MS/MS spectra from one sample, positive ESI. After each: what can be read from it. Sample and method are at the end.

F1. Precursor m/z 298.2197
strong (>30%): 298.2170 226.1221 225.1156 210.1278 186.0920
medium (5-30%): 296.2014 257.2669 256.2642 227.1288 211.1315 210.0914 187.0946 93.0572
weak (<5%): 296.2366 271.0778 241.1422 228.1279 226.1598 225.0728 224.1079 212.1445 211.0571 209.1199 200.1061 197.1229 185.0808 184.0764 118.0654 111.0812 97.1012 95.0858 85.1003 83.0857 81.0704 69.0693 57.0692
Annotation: C20H28NO+; most likely C20H27NO as [M+H]+. No structure assigned. Likely class: Benzene and substituted derivatives. It comes off at 2903 s.
Assigned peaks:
- 298.2170: C20H28NO+ (precursor)
- 226.1221: C15H16NO+ (C5H12 lost)
- 212.1445: C15H18N+ (C5H10O lost)
- 210.1278: C15H16N+ (C5H12O lost)
- 186.0920: C12H12NO+
- 184.0764: C12H10NO+
- 97.1012: C7H13+
- 95.0858: C7H11+
- 93.0572: C6H7N+•
- 83.0857: C6H11+
- 57.0692: C4H9+

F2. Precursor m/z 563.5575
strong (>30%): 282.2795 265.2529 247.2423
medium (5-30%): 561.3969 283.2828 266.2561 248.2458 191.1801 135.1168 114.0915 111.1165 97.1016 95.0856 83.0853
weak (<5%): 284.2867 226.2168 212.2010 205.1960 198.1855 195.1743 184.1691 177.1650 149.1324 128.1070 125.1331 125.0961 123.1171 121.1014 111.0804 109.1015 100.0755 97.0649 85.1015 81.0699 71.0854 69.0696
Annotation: Ion formula C36H71N2O2+; adduct and structure open. It comes off at 3045 s.
Assigned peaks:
- 282.2795: C18H36NO+
- 265.2529: C18H33O+
- 247.2423: C18H31+
- 226.2168: C14H28NO+
- 212.2010: C13H26NO+
- 198.1855: C12H24NO+
- 191.1801: C14H23+
- 149.1324: C11H17+
- 135.1168: C10H15+
- 128.1070: C7H14NO+
- 121.1014: C9H13+
- 114.0915: C6H12NO+
- 111.1165: C8H15+
- 109.1015: C8H13+
- 100.0755: C5H10NO+
- 97.1016: C7H13+
- 95.0856: C7H11+
- 83.0853: C6H11+
- 81.0699: C6H9+
- 69.0696: C5H9+

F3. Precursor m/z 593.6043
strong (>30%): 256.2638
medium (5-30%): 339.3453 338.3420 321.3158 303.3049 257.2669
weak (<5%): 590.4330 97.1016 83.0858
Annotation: Ion formula C38H77N2O2+; adduct and structure open. It comes off at 2961 s.
Assigned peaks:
- 338.3420: C22H44NO+
- 321.3158: C22H41O+
- 303.3049: C22H39+
- 256.2638: C16H34NO+

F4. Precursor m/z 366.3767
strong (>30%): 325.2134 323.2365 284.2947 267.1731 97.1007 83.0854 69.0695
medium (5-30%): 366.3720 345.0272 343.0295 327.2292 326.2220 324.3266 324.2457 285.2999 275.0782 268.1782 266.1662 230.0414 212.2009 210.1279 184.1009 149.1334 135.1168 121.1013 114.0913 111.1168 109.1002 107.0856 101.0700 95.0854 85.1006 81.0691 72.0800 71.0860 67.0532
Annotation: Ion formula C24H48NO+; adduct and structure open. It comes off at 2862 s.
Assigned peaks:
- 366.3720: C24H48NO+ (precursor)
- 324.3266: C21H42NO+ (C3H6 lost)
- 284.2947: C18H38NO+ (C6H10 lost)
- 212.2009: C13H26NO+
- 149.1334: C11H17+
- 135.1168: C10H15+
- 121.1013: C9H13+
- 114.0913: C6H12NO+
- 111.1168: C8H15+
- 107.0856: C8H11+
- 97.1007: C7H13+
- 95.0854: C7H11+
- 85.1006: C6H13+
- 83.0854: C6H11+
- 81.0691: C6H9+
- 72.0800: C4H10N+
- 71.0860: C5H11+
- 69.0695: C5H9+

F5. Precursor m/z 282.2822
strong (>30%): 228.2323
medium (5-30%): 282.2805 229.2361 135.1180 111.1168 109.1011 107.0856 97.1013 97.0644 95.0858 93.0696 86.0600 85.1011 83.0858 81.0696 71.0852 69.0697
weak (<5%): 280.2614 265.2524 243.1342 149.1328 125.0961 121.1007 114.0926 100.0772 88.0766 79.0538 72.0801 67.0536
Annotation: Ion formula C18H36NO+; adduct and structure open. It comes off at 2985 s.
Assigned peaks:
- 282.2805: C18H36NO+ (precursor)
- 228.2323: C14H30NO+ (C4H6 lost)
- 111.1168: C8H15+
- 109.1011: C8H13+
- 107.0856: C8H11+
- 97.1013: C7H13+
- 97.0644: C6H9O+
- 95.0858: C7H11+
- 93.0696: C7H9+
- 86.0600: C4H8NO+
- 85.1011: C6H13+
- 83.0858: C6H11+
- 81.0696: C6H9+
- 71.0852: C5H11+
- 69.0697: C5H9+

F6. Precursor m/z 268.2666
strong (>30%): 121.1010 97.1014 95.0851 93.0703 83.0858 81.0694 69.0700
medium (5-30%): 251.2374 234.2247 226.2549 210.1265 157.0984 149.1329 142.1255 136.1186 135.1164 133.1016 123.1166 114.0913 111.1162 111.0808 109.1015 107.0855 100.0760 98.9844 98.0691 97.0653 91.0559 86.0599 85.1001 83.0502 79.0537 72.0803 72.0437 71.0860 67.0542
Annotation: Ion formula C17H34NO+; adduct and structure open. It comes off at 2846 s.
Assigned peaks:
- 251.2374: C17H31O+ (NH3 lost)
- 135.1164: C10H15+
- 133.1016: C10H13+
- 123.1166: C9H15+
- 121.1010: C9H13+
- 114.0913: C6H12NO+
- 111.1162: C8H15+
- 111.0808: C7H11O+
- 109.1015: C8H13+
- 107.0855: C8H11+
- 100.0760: C5H10NO+
- 97.1014: C7H13+
- 97.0653: C6H9O+
- 95.0851: C7H11+
- 93.0703: C7H9+
- 86.0599: C4H8NO+
- 83.0858: C6H11+
- 81.0694: C6H9+
- 79.0537: C6H7+
- 72.0803: C4H10N+
- 72.0437: C3H6NO+
- 71.0860: C5H11+
- 69.0700: C5H9+
- 67.0542: C5H7+

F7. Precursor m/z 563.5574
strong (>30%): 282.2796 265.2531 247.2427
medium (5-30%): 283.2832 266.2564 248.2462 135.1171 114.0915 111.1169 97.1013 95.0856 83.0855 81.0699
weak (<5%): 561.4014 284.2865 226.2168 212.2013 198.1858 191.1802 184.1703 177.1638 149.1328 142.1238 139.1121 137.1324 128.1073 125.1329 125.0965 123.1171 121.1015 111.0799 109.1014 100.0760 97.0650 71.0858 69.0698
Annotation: Ion formula C36H71N2O2+; adduct and structure open. Likely class: Fatty Acyls. It comes off at 3048 s.
Assigned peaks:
- 282.2796: C18H36NO+
- 265.2531: C18H33O+
- 247.2427: C18H31+
- 191.1802: C14H23+
- 149.1328: C11H17+
- 135.1171: C10H15+
- 128.1073: C7H14NO+
- 114.0915: C6H12NO+
- 111.1169: C8H15+
- 109.1014: C8H13+
- 100.0760: C5H10NO+
- 97.1013: C7H13+
- 95.0856: C7H11+
- 83.0855: C6H11+
- 81.0699: C6H9+
- 69.0698: C5H9+

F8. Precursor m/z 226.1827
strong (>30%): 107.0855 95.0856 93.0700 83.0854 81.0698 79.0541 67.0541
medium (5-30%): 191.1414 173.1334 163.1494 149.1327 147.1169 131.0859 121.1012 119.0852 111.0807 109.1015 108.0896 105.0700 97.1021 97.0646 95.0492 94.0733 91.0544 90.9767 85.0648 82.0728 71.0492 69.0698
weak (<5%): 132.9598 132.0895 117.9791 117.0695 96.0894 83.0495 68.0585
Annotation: Ion formula C13H24NO2+; adduct and structure open. It comes off at 2858 s.
Assigned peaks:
- 173.1334: C13H17+ (2 H2O + NH3 lost)
- 149.1327: C11H17+ (C2H7NO2 lost)
- 147.1169: C11H15+ (C2H9NO2 lost)
- 131.0859: C10H11+ (C3H13NO2 lost)
- 121.1012: C9H13+
- 119.0852: C9H11+
- 117.0695: C9H9+
- 111.0807: C7H11O+
- 109.1015: C8H13+
- 107.0855: C8H11+
- 105.0700: C8H9+
- 97.1021: C7H13+
- 97.0646: C6H9O+
- 95.0856: C7H11+
- 95.0492: C6H7O+
- 93.0700: C7H9+
- 91.0544: C7H7+
- 85.0648: C5H9O+
- 83.0854: C6H11+
- 83.0495: C5H7O+
- 81.0698: C6H9+
- 79.0541: C6H7+
- 71.0492: C4H7O+
- 69.0698: C5H9+
- 67.0541: C5H7+

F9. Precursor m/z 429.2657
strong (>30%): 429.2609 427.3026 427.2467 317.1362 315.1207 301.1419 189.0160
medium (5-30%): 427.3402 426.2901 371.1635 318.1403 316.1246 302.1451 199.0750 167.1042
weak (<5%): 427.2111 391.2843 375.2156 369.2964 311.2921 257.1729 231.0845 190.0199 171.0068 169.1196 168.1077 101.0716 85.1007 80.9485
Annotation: C24H38NaO5+; most likely C24H38O5 as [M+Na]+. No structure assigned. It comes off at 2886 s.
Assigned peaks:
- 429.2609: C24H38NaO5+ (precursor)
- 317.1362: C16H22NaO5+
- 315.1207: C16H20NaO5+
- 301.1419: C16H22NaO4+
- 199.0750: C13H11O2+
- 189.0160: C8H6NaO4+
- 167.1042: C8H16NaO2+

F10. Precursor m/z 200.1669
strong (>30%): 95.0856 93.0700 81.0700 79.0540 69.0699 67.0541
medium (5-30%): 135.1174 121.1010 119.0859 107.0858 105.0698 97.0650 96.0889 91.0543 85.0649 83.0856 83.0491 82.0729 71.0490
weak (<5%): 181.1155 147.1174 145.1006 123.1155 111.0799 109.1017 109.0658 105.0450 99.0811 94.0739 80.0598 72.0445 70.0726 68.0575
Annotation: Ion formula C11H22NO2+; adduct and structure open. It comes off at 2911 s.
Assigned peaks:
- 135.1174: C10H15+ (CH7NO2 lost)
- 121.1010: C9H13+ (C2H9NO2 lost)
- 119.0859: C9H11+ (C2H11NO2 lost)
- 109.1017: C8H13+ (C3H9NO2 lost)
- 107.0858: C8H11+ (C3H11NO2 lost)
- 105.0698: C8H9+ (C3H13NO2 lost)
- 97.0650: C6H9O+
- 95.0856: C7H11+
- 93.0700: C7H9+
- 91.0543: C7H7+
- 85.0649: C5H9O+
- 83.0856: C6H11+
- 83.0491: C5H7O+
- 81.0700: C6H9+
- 79.0540: C6H7+
- 71.0490: C4H7O+
- 69.0699: C5H9+
- 67.0541: C5H7+

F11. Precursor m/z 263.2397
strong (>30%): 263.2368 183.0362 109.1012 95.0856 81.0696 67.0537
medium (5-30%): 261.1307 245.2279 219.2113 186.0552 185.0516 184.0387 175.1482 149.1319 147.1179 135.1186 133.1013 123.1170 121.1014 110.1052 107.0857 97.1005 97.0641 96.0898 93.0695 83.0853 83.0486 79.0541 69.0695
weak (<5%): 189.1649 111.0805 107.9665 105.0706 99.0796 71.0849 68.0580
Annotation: Ion formula C18H31O+; adduct and structure open. Likely class: Fatty Acyls. It comes off at 2838 s.
Assigned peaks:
- 263.2368: C18H31O+ (precursor)
- 219.2113: C16H27+ (C2H4O lost)
- 189.1649: C14H21+ (C4H10O lost)
- 175.1482: C13H19+ (C5H12O lost)
- 149.1319: C11H17+
- 147.1179: C11H15+
- 133.1013: C10H13+
- 123.1170: C9H15+
- 121.1014: C9H13+
- 109.1012: C8H13+
- 107.0857: C8H11+
- 97.1005: C7H13+
- 97.0641: C6H9O+
- 95.0856: C7H11+
- 93.0695: C7H9+
- 83.0853: C6H11+
- 83.0486: C5H7O+
- 81.0696: C6H9+
- 79.0541: C6H7+
- 69.0695: C5H9+
- 67.0537: C5H7+

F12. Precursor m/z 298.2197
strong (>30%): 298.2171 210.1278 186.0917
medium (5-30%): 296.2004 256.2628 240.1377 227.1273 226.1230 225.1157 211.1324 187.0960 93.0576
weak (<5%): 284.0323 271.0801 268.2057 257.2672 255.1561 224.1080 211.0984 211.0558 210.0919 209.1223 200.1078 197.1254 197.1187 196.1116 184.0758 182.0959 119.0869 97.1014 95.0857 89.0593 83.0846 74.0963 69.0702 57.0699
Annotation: C20H28NO+; most likely C20H27NO as [M+H]+. No structure assigned. It comes off at 2902 s.
Assigned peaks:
- 298.2171: C20H28NO+ (precursor)
- 268.2057: C19H26N+ (CH2O lost)
- 240.1377: C16H18NO+ (C4H10 lost)
- 226.1230: C15H16NO+ (C5H12 lost)
- 210.1278: C15H16N+ (C5H12O lost)
- 200.1078: C13H14NO+ (C7H14 lost)
- 196.1116: C14H14N+
- 186.0917: C12H12NO+
- 184.0758: C12H10NO+
- 182.0959: C13H12N+
- 97.1014: C7H13+
- 95.0857: C7H11+
- 93.0576: C6H7N+•
- 83.0846: C6H11+
- 74.0963: C4H12N+
- 69.0702: C5H9+
- 57.0699: C4H9+

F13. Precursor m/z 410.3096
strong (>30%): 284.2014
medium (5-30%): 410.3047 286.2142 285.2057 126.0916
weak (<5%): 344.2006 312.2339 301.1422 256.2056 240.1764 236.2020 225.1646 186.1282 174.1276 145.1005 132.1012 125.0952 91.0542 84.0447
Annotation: Ion formula C27H40NO2+; adduct and structure open. It comes off at 2996 s.
Assigned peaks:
- 410.3047: C27H40NO2+ (precursor)
- 284.2014: C19H26NO+
- 126.0916: C7H12NO+

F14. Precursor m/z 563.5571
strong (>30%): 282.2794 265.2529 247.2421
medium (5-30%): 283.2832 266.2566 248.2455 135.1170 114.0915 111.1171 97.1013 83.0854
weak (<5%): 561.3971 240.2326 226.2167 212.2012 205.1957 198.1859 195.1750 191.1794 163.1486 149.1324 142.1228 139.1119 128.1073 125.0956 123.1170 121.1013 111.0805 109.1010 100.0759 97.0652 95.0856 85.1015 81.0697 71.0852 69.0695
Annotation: Ion formula C36H71N2O2+; adduct and structure open. It comes off at 2994 s.
Assigned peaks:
- 282.2794: C18H36NO+
- 265.2529: C18H33O+
- 247.2421: C18H31+
- 191.1794: C14H23+
- 149.1324: C11H17+
- 135.1170: C10H15+
- 128.1073: C7H14NO+
- 121.1013: C9H13+
- 114.0915: C6H12NO+
- 111.1171: C8H15+
- 109.1010: C8H13+
- 97.1013: C7H13+
- 95.0856: C7H11+
- 83.0854: C6H11+
- 81.0697: C6H9+
- 69.0695: C5H9+

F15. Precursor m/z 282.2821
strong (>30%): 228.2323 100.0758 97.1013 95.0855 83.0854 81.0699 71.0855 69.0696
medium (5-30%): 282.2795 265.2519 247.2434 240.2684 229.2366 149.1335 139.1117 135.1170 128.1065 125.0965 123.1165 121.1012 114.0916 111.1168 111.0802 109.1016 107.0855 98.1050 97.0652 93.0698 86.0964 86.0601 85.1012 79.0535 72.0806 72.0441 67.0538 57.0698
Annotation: Ion formula C18H36NO+; adduct and structure open. It comes off at 2988 s.
Assigned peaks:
- 282.2795: C18H36NO+ (precursor)
- 265.2519: C18H33O+ (NH3 lost)
- 240.2684: C16H34N+ (C2H2O lost)
- 228.2323: C14H30NO+ (C4H6 lost)
- 149.1335: C11H17+
- 139.1117: C9H15O+
- 135.1170: C10H15+
- 128.1065: C7H14NO+
- 125.0965: C8H13O+
- 123.1165: C9H15+
- 121.1012: C9H13+
- 114.0916: C6H12NO+
- 111.1168: C8H15+
- 111.0802: C7H11O+
- 109.1016: C8H13+
- 107.0855: C8H11+
- 100.0758: C5H10NO+
- 97.1013: C7H13+
- 97.0652: C6H9O+
- 95.0855: C7H11+
- 93.0698: C7H9+
- 86.0964: C5H12N+
- 86.0601: C4H8NO+
- 85.1012: C6H13+
- 83.0854: C6H11+
- 81.0699: C6H9+
- 79.0535: C6H7+
- 72.0806: C4H10N+
- 72.0441: C3H6NO+
- 71.0855: C5H11+
- 69.0696: C5H9+
- 67.0538: C5H7+
- 57.0698: C4H9+

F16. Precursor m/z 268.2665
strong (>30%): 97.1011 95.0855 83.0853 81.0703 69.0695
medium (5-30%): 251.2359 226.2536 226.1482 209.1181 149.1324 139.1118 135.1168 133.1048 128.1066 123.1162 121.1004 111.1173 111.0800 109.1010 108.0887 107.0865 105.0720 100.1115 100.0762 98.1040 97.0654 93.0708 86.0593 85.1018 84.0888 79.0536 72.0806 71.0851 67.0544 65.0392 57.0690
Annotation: Ion formula C17H34NO+; adduct and structure open. It comes off at 2843 s.
Assigned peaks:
- 226.2536: C15H32N+ (C2H2O lost)
- 139.1118: C9H15O+
- 135.1168: C10H15+
- 128.1066: C7H14NO+
- 123.1162: C9H15+
- 121.1004: C9H13+
- 111.1173: C8H15+
- 111.0800: C7H11O+
- 109.1010: C8H13+
- 107.0865: C8H11+
- 100.1115: C6H14N+
- 100.0762: C5H10NO+
- 97.1011: C7H13+
- 97.0654: C6H9O+
- 95.0855: C7H11+
- 93.0708: C7H9+
- 86.0593: C4H8NO+
- 85.1018: C6H13+
- 83.0853: C6H11+
- 81.0703: C6H9+
- 79.0536: C6H7+
- 72.0806: C4H10N+
- 71.0851: C5H11+
- 69.0695: C5H9+
- 67.0544: C5H7+
- 65.0392: C5H5+
- 57.0690: C4H9+

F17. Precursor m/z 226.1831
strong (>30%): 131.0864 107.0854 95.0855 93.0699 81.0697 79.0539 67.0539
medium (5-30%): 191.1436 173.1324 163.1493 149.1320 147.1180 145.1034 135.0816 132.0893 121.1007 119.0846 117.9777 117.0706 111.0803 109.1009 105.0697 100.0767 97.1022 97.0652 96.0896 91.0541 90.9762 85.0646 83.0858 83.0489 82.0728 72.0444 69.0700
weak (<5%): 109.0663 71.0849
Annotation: Ion formula C13H24NO2+; adduct and structure open. It comes off at 2857 s.
Assigned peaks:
- 191.1436: C13H19O+ (H2O + NH3 lost)
- 173.1324: C13H17+ (2 H2O + NH3 lost)
- 163.1493: C12H19+ (CH5NO2 lost)
- 149.1320: C11H17+ (C2H7NO2 lost)
- 131.0864: C10H11+ (C3H13NO2 lost)
- 121.1007: C9H13+
- 117.0706: C9H9+
- 111.0803: C7H11O+
- 109.1009: C8H13+
- 107.0854: C8H11+
- 105.0697: C8H9+
- 100.0767: C5H10NO+
- 97.1022: C7H13+
- 97.0652: C6H9O+
- 95.0855: C7H11+
- 93.0699: C7H9+
- 91.0541: C7H7+
- 85.0646: C5H9O+
- 83.0858: C6H11+
- 83.0489: C5H7O+
- 81.0697: C6H9+
- 79.0539: C6H7+
- 72.0444: C3H6NO+
- 69.0700: C5H9+
- 67.0539: C5H7+

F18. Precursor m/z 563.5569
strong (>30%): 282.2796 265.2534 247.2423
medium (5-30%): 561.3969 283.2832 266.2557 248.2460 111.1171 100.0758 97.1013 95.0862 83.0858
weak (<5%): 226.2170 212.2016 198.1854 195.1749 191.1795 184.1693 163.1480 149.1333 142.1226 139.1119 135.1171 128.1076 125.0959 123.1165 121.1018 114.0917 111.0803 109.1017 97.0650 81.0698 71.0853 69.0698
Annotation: Ion formula C36H71N2O2+; adduct and structure open. Likely class: Fatty Acyls. It comes off at 2993 s.
Assigned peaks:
- 282.2796: C18H36NO+
- 265.2534: C18H33O+
- 247.2423: C18H31+
- 191.1795: C14H23+
- 135.1171: C10H15+
- 128.1076: C7H14NO+
- 114.0917: C6H12NO+
- 111.1171: C8H15+
- 109.1017: C8H13+
- 100.0758: C5H10NO+
- 97.1013: C7H13+
- 95.0862: C7H11+
- 83.0858: C6H11+
- 81.0698: C6H9+

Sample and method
Mass spectrometer: maXis
Preparation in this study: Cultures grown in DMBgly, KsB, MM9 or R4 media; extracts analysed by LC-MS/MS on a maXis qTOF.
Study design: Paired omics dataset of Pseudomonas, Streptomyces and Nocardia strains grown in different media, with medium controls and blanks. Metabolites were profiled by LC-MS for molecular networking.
Medium: MM9
Run type: medium control
Dataset: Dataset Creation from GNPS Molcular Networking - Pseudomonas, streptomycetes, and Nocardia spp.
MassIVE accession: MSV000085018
